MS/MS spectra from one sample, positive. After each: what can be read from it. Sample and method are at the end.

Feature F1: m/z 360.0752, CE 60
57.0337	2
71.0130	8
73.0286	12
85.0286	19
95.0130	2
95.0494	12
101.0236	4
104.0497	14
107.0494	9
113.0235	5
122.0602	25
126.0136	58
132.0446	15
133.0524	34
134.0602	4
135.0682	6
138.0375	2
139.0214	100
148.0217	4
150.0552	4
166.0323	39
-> Likely formula C14H17NO8S ([M+H]+, ion C14H18NO8S+). Confidence 0.96.
Peak assignments: 166.0323 C8H8NOS+ (C6H10O7 lost); 139.0214 C7H7OS+; 133.0524 C8H7NO+•; 132.0446 C8H6NO+; 126.0136 C6H6OS+•; 122.0602 C7H8NO+; 113.0235 C5H5O3+; 107.0494 C7H7O+; 104.0497 C7H6N+; 95.0494 C6H7O+; 85.0286 C4H5O2+; 73.0286 C3H5O2+; 71.0130 C3H3O2+

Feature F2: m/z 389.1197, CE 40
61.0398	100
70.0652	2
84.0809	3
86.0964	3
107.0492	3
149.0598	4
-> Formula C15H20N2O10 ([M+H]+), rings plus double bonds: 7. No structure assigned.

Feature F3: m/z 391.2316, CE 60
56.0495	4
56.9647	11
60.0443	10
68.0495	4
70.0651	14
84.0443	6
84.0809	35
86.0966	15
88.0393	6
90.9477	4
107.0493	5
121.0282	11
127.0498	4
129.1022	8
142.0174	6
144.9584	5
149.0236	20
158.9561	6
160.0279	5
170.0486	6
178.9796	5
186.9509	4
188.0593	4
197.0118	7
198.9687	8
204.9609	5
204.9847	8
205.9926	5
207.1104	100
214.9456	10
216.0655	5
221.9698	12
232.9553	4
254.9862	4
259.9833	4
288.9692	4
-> Composition C18H32N4NaO4+; not identified further. Confidence 0.96.
Peak assignments: 207.1104 C9H16N2NaO2+ (C9H16N2O2 lost); 149.0236 C8H5O3+; 129.1022 C6H13N2O+; 127.0498 C5H7N2O2+; 121.0282 C7H5O2+; 107.0493 C7H7O+; 88.0393 C3H6NO2+; 86.0966 C5H12N+; 84.0809 C5H10N+; 84.0443 C4H6NO+; 70.0651 C4H8N+; 68.0495 C4H6N+; 60.0443 C2H6NO+; 56.0495 C3H6N+

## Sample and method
Source given for the study: Homo sapiens
Study: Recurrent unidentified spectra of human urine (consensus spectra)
